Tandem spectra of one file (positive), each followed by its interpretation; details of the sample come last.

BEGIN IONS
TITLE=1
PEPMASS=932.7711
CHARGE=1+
647.503 27 C43H67O4+
635.502 17
587.505 100 C38H67O4+
337.274 12 C21H37O3+
311.235 7
302.161 13 C14H24NO6+
293.227 10 C22H29+
251.237 8 C17H31O+
199.149 8 C15H19+
185.133 9 C14H17+
171.117 12 C13H15+
161.133 11 C12H17+
159.117 8 C12H15+
157.101 8 C12H13+
149.133 12 C11H17+
147.117 9 C11H15+
145.101 11 C11H13+
137.133 7 C10H17+
135.117 19 C10H15+
133.101 13 C10H13+
131.086 21 C10H11+
123.117 20 C9H15+
121.102 31 C9H13+
119.086 22 C9H11+
109.102 35 C8H13+
107.086 26 C8H11+
105.070 19 C8H9+
97.102 21 C7H13+
95.086 63 C7H11+
93.071 30 C7H9+
91.055 19 C7H7+
83.086 26 C6H11+
81.071 78 C6H9+
79.055 26 C6H7+
69.071 26 C5H9+
67.055 52 C5H7+
END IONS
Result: Lipid: TG 57:9 (C60H98O6, [M+NH4]+). Retention 817 s.

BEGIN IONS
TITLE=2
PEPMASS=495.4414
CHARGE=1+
495.441 100 precursor
341.940 2
221.263 2
215.260 9
211.206 45 C14H27O+
193.195 4 C14H25+
151.147 3
137.133 13 C10H17+
123.117 23 C9H15+
111.117 16 C8H15+
109.102 40 C8H13+
99.117 3
97.102 19 C7H13+
95.086 64 C7H11+
85.102 55 C6H13+
83.086 13 C6H11+
81.071 41 C6H9+
71.086 86 C5H11+
69.071 26 C5H9+
67.055 17 C5H7+
57.071 89 C4H9+
END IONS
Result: Composition C31H59O4+; not identified further. Class: Glycerolipids. Estimated probability 1.00. Retention 819 s.

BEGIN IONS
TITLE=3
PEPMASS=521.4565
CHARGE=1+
521.457 100 precursor
302.165 4
237.222 10 C16H29O+
219.212 6 C16H27+
215.137 8
215.103 3
211.205 15
183.175 3 C12H23O+
163.147 4
153.127 3 C10H17O+
149.133 9 C11H17+
139.112 5 C9H15O+
137.133 11 C10H17+
135.117 22 C10H15+
123.117 24 C9H15+
121.101 29 C9H13+
111.117 13 C8H15+
111.081 4 C7H11O+
109.101 43 C8H13+
107.086 9 C8H11+
99.081 3
97.102 36 C7H13+
97.065 4 C6H9O+
95.086 73 C7H11+
93.070 9 C7H9+
85.102 29 C6H13+
85.065 5 C5H9O+
83.086 45 C6H11+
81.070 54 C6H9+
79.055 7 C6H7+
71.086 50 C5H11+
69.071 43 C5H9+
67.055 30 C5H7+
60.998 4
57.071 62 C4H9+
55.055 18 C4H7+
END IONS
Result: Composition C33H61O4+; not identified further. Class: Glycerolipids. Estimated probability 0.99. Retention 821 s.

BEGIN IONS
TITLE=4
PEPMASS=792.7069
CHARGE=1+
660.546 14
575.506 66 C37H67O4+
547.474 91 C35H63O4+
521.456 57
519.442 100 C33H59O4+
495.442 99 C31H59O4+
493.427 40 C31H57O4+
302.206 22
263.237 14
183.176 16 C12H23O+
135.117 21 C10H15+
123.116 31 C9H15+
121.102 21 C9H13+
109.102 54 C8H13+
97.102 23 C7H13+
95.086 82 C7H11+
85.102 31 C6H13+
83.086 33 C6H11+
81.070 67 C6H9+
71.086 41 C5H11+
69.071 21 C5H9+
67.055 36 C5H7+
60.999 28
57.071 47 C4H9+
END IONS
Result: triacylglycerol; TG 46:2; C49H90O6; [M+NH4]+. Retention 821 s.

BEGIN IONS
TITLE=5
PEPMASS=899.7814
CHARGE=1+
897.883 11
717.886 11
643.468 80
621.490 29
619.473 44
602.511 52
601.510 63 C38H67NO4+•
600.507 33
599.507 12 C39H67O4+
597.488 83 C39H65O4+
575.506 51 C37H67O4+
347.313 11
337.274 16 C21H37O3+
325.216 24 C22H29O2+
263.238 20 C18H31O+
255.005 11
135.117 13 C10H15+
133.102 16 C10H13+
131.086 11 C10H11+
123.117 25 C9H15+
121.101 22 C9H13+
119.086 18 C9H11+
109.102 45 C8H13+
105.070 20 C8H9+
97.102 13 C7H13+
96.089 11
95.086 79 C7H11+
93.070 26 C7H9+
91.055 27 C7H7+
83.086 22 C6H11+
81.071 100 C6H9+
79.055 34 C6H7+
71.086 16 C5H11+
69.071 23 C5H9+
68.058 13
67.055 68 C5H7+
END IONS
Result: Composition C56H103N2O6+; not identified further. Another ion of the same compound would help confirm this. Estimated probability 0.96. Retention 823 s.

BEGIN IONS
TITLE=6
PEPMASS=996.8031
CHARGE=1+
651.535 100 C43H71O4+
649.518 20
623.503 19
313.276 22 C19H37O3+
214.951 32
214.930 46
214.910 35
187.149 20 C14H19+
185.133 23 C14H17+
173.134 19 C13H17+
171.117 28 C13H15+
161.132 28 C12H17+
159.118 20 C12H15+
157.102 21 C12H13+
147.117 23 C11H15+
145.102 48 C11H13+
143.085 30 C11H11+
135.117 30 C10H15+
133.102 53 C10H13+
131.086 60 C10H11+
129.070 32 C10H9+
123.118 25 C9H15+
121.101 33 C9H13+
119.086 64 C9H11+
117.070 58 C9H9+
109.102 40 C8H13+
107.086 41 C8H11+
105.070 57 C8H9+
97.102 18 C7H13+
95.086 88 C7H11+
93.070 78 C7H9+
91.055 88 C7H7+
83.086 31 C6H11+
81.070 89 C6H9+
79.055 49 C6H7+
69.071 33 C5H9+
END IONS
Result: Tentative composition C65H106NO6+. Retention 824 s.

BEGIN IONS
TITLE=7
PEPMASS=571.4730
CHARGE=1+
571.472 95 precursor
317.248 7 C21H33O2+
261.220 17
237.221 11
214.932 6
175.148 6 C13H19+
163.148 8 C12H19+
161.132 12 C12H17+
159.117 6 C12H15+
149.133 24 C11H17+
147.117 12 C11H15+
145.102 8 C11H13+
137.132 12 C10H17+
135.117 46 C10H15+
133.101 18 C10H13+
131.086 9 C10H11+
123.117 25 C9H15+
121.101 55 C9H13+
119.086 15 C9H11+
111.117 10 C8H15+
109.101 38 C8H13+
107.086 33 C8H11+
105.070 10 C8H9+
99.081 8 C6H11O+
97.101 24 C7H13+
97.065 6 C6H9O+
95.086 84 C7H11+
93.070 46 C7H9+
91.055 13 C7H7+
83.086 39 C6H11+
81.070 100 C6H9+
79.055 32 C6H7+
69.070 45 C5H9+
67.055 66 C5H7+
57.071 10 C4H9+
55.055 19 C4H7+
END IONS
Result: Composition C37H63O4+; not identified further. Class: Glycerolipids. Estimated probability 0.93. Retention 824 s.

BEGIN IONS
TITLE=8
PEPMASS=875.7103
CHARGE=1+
875.709 100 precursor
700.105 2
621.489 6
619.471 6 C39H64NaO4+
599.502 4 C37H68NaO4+
597.487 10 C37H66NaO4+
595.472 12
575.502 7 C35H68NaO4+
573.491 7 C37H65O4+
341.405 2
194.880 2
123.117 3 C9H15+
121.101 3 C9H13+
107.086 3 C8H11+
95.086 7 C7H11+
93.070 2 C7H9+
83.086 2 C6H11+
81.070 7 C6H9+
79.055 2 C6H7+
71.086 2 C5H11+
69.070 3 C5H9+
67.055 5 C5H7+
60.999 3
60.996 2
END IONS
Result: C55H96NaO6+; most likely C55H96O6 as [M+Na]+. No structure assigned. Class: Glycerolipids. Estimated probability 0.93. Retention 827 s.

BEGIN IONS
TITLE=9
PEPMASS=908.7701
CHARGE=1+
908.769 13 precursor
611.501 29
587.505 66 C38H67O4+
575.500 27
561.485 30
337.275 23 C21H37O3+
325.273 17
302.206 17
287.240 12
203.180 13 C15H23+
201.163 16 C15H21+
175.148 14 C13H19+
171.117 12 C13H15+
149.133 18 C11H17+
147.117 19 C11H15+
145.101 15 C11H13+
135.117 27 C10H15+
133.101 19 C10H13+
131.085 21 C10H11+
123.117 27 C9H15+
121.101 37 C9H13+
119.086 33 C9H11+
117.070 23 C9H9+
109.101 38 C8H13+
107.086 22 C8H11+
105.070 23 C8H9+
97.102 23 C7H13+
95.086 100 C7H11+
93.070 38 C7H9+
91.055 39 C7H7+
83.086 26 C6H11+
81.071 82 C6H9+
79.055 23 C6H7+
71.086 21 C5H11+
69.071 34 C5H9+
67.055 68 C5H7+
END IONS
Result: Tentative composition C58H102NO6+. Retention 827 s.

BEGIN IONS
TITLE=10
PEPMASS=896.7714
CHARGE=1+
786.726 6
601.517 40
599.504 100 C39H67O4+
597.486 34
380.828 6
361.329 6
302.159 11 C14H24NO6+
266.715 6
265.252 9
263.237 18 C18H31O+
261.220 11
245.225 7
163.148 8 C12H19+
161.133 16 C12H17+
149.133 12 C11H17+
147.118 8 C11H15+
137.133 12 C10H17+
135.117 21 C10H15+
123.117 18 C9H15+
121.102 27 C9H13+
119.086 10 C9H11+
109.101 27 C8H13+
107.086 15 C8H11+
105.070 10 C8H9+
97.102 12 C7H13+
95.086 50 C7H11+
93.071 15 C7H9+
91.055 9 C7H7+
83.086 18 C6H11+
81.071 64 C6H9+
79.055 12 C6H7+
69.070 21 C5H9+
67.055 44 C5H7+
END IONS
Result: triacylglycerol; TG 54:6; C57H98O6; [M+NH4]+. Retention 828 s.

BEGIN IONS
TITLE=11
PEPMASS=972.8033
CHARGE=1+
675.532 17
651.531 24
627.536 45 C41H71O4+
625.515 25
337.273 13
215.031 24
215.010 28
214.990 18
203.180 23 C15H23+
201.164 14 C15H21+
173.132 16 C13H17+
171.117 17 C13H15+
161.133 14 C12H17+
159.118 12 C12H15+
157.101 14
149.132 12 C11H17+
147.117 17 C11H15+
145.102 23 C11H13+
135.117 26 C10H15+
133.102 36 C10H13+
131.085 40 C10H11+
123.117 22 C9H15+
121.102 37 C9H13+
119.086 36 C9H11+
117.070 26 C9H9+
109.102 46 C8H13+
107.086 29 C8H11+
105.070 43 C8H9+
95.086 79 C7H11+
93.071 45 C7H9+
91.055 58 C7H7+
83.086 23 C6H11+
81.071 100 C6H9+
79.055 48 C6H7+
71.086 12 C5H11+
69.071 23 C5H9+
END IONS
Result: Tentative composition C63H106NO6+. Retention 828 s.

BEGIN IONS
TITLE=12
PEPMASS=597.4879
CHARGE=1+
597.488 92 precursor
337.274 7 C21H37O3+
263.238 13 C18H31O+
261.222 18 C18H29O+
214.830 13
175.149 10 C13H19+
173.133 10 C13H17+
163.148 11 C12H19+
161.133 17 C12H17+
159.118 10 C12H15+
149.133 14 C11H17+
147.117 17 C11H15+
145.101 10 C11H13+
137.133 9 C10H17+
135.117 31 C10H15+
133.102 23 C10H13+
131.086 10 C10H11+
123.117 21 C9H15+
121.102 44 C9H13+
119.086 20 C9H11+
109.102 35 C8H13+
107.086 37 C8H11+
105.070 16 C8H9+
99.081 6 C6H11O+
97.102 12 C7H13+
95.086 85 C7H11+
93.070 62 C7H9+
91.055 22 C7H7+
85.066 5 C5H9O+
83.086 19 C6H11+
81.071 100 C6H9+
79.055 43 C6H7+
69.071 25 C5H9+
67.055 79 C5H7+
57.071 5 C4H9+
55.055 16 C4H7+
END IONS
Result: Composition C39H65O4+; not identified further. Class: Glycerolipids. Estimated probability 1.00. Co-elutes with scan 10, which gives this ion as a fragment: possibly formed in the source. Retention 829 s.

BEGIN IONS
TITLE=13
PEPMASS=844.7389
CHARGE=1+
599.505 28 C39H67O4+
575.505 33 C37H67O4+
573.486 57
571.471 53
549.488 100 C35H65O4+
547.473 63 C35H63O4+
432.808 14
313.270 15
311.259 16 C19H35O3+
302.211 27
237.221 12
163.147 13
161.133 17 C12H17+
149.133 16 C11H17+
137.132 17
135.117 24 C10H15+
133.101 16 C10H13+
123.117 25 C9H15+
121.102 28 C9H13+
111.117 13 C8H15+
109.101 45 C8H13+
107.086 38 C8H11+
97.101 20 C7H13+
95.086 76 C7H11+
93.070 45 C7H9+
85.102 19 C6H13+
83.086 28 C6H11+
81.071 73 C6H9+
79.055 19 C6H7+
71.086 34 C5H11+
69.071 29 C5H9+
67.055 40 C5H7+
63.926 12
60.999 23
60.994 12
END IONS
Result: [M+NH4]+ of TG 50:4, C53H94O6 (rule-based lipid annotation). Only the total of carbons and double bonds is known. Retention 831 s.

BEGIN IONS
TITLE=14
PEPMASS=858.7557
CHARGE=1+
599.498 19
587.503 76 C38H67O4+
573.487 74
561.488 100 C36H65O4+
559.464 10
442.150 7
302.165 12
263.238 18 C18H31O+
251.237 9 C17H31O+
237.222 7 C16H29O+
184.072 6
149.133 9 C11H17+
137.132 16 C10H17+
135.116 22 C10H15+
123.117 19 C9H15+
121.102 28 C9H13+
109.101 24 C8H13+
107.085 19 C8H11+
105.070 7 C8H9+
97.101 23 C7H13+
95.086 62 C7H11+
93.070 16 C7H9+
83.086 33 C6H11+
81.070 65 C6H9+
79.055 11 C6H7+
71.086 8 C5H11+
69.070 19 C5H9+
67.055 37 C5H7+
61.000 9
END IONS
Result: Level 3: TG 51:4 | C54H96O6 | [M+NH4]+. Retention 831 s.

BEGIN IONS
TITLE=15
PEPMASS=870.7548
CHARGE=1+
775.891 13
599.509 21
597.484 69
575.504 100 C37H67O4+
573.483 66
313.274 19 C19H37O3+
302.154 13 C18H22O4+•
263.237 21 C18H31O+
261.220 26
243.210 21
221.845 14
214.962 14
214.938 21
214.920 28
214.902 29
214.882 19
163.148 14 C12H19+
135.117 18 C10H15+
123.117 21 C9H15+
121.101 20 C9H13+
119.085 22 C9H11+
109.101 46 C8H13+
107.086 27 C8H11+
97.102 13 C7H13+
95.086 78 C7H11+
93.070 57 C7H9+
91.055 14 C7H7+
87.054 15
85.102 23 C6H13+
83.086 16 C6H11+
81.070 84 C6H9+
79.055 37 C6H7+
71.086 27 C5H11+
69.070 19 C5H9+
67.055 59 C5H7+
60.997 14
END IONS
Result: Tentative composition C55H100NO6+. Retention 832 s.

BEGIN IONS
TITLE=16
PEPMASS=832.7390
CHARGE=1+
587.504 17 C38H67O4+
575.501 19
573.489 79 C37H65O4+
561.490 100 C36H65O4+
559.468 26
547.468 22
535.474 100 C34H63O4+
263.238 17 C18H31O+
237.220 13
225.222 12 C15H29O+
214.980 25
214.959 30
214.940 15
214.910 11
149.133 10 C11H17+
137.132 11 C10H17+
135.117 31 C10H15+
123.117 26 C9H15+
121.102 25 C9H13+
111.117 12 C8H15+
109.102 40 C8H13+
107.086 12 C8H11+
97.101 28 C7H13+
95.086 68 C7H11+
93.070 10 C7H9+
90.007 9
85.102 20 C6H13+
83.086 27 C6H11+
81.070 62 C6H9+
79.055 10 C6H7+
71.086 32 C5H11+
69.070 29 C5H9+
67.055 38 C5H7+
62.924 10
60.996 9
60.934 14
END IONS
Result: [M+NH4]+ of TG 49:3, C52H94O6 (rule-based lipid annotation). Retention 833 s.

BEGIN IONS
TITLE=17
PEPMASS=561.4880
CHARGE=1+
561.488 100 precursor
263.238 12 C18H31O+
225.222 15 C15H29O+
214.951 13
214.918 5
214.891 9
214.870 9
214.850 4
175.148 7 C13H19+
151.149 4 C11H19+
149.133 5 C11H17+
147.117 5 C11H15+
137.132 13 C10H17+
135.117 11 C10H15+
133.101 6 C10H13+
125.133 4 C9H17+
123.117 28 C9H15+
121.102 18 C9H13+
119.086 5 C9H11+
111.117 8 C8H15+
109.102 45 C8H13+
107.086 12 C8H11+
105.070 5 C8H9+
97.101 19 C7H13+
95.086 89 C7H11+
93.070 16 C7H9+
91.055 4 C7H7+
85.102 32 C6H13+
83.086 31 C6H11+
81.070 80 C6H9+
79.055 12 C6H7+
71.086 47 C5H11+
69.071 29 C5H9+
67.055 58 C5H7+
57.071 51 C4H9+
55.055 14 C4H7+
END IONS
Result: Composition C36H65O4+; not identified further. Estimated probability 1.00. Possibly an in-source product of scan 14. Retention 833 s.

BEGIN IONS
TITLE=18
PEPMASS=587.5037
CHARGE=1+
587.504 100 precursor
302.161 6
263.237 13 C18H31O+
251.237 15 C17H31O+
233.227 7 C17H29+
214.867 11
163.148 8 C12H19+
161.133 9 C12H17+
151.149 7 C11H19+
149.133 18 C11H17+
147.117 8 C11H15+
137.132 15 C10H17+
135.117 35 C10H15+
133.102 12 C10H13+
123.117 23 C9H15+
121.101 37 C9H13+
119.085 7 C9H11+
111.117 14 C8H15+
111.081 5 C7H11O+
109.102 52 C8H13+
107.086 24 C8H11+
105.070 8 C8H9+
97.102 30 C7H13+
95.086 99 C7H11+
93.070 29 C7H9+
91.055 8 C7H7+
85.065 5 C5H9O+
83.086 45 C6H11+
81.070 99 C6H9+
79.055 15 C6H7+
71.086 9 C5H11+
69.071 52 C5H9+
67.055 85 C5H7+
61.000 5
57.071 16 C4H9+
55.055 27 C4H7+
END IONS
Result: Composition C38H67O4+; not identified further. Class: Glycerolipids. Estimated probability 0.97. Retention 833 s.

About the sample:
Sample origin: Mus musculus
Instrument: Thermo Q Exactive HF-X Orbitrap
Preparation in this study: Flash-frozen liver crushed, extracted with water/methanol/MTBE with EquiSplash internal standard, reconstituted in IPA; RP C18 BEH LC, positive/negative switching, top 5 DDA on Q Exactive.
This injection: strain: C57BL/6J; extract: water/methanol/MTBE liquid-liquid partition; method: reversed phase C18 lipidomics, positive/negative switching; genotype: wild type; material: liver
Dataset: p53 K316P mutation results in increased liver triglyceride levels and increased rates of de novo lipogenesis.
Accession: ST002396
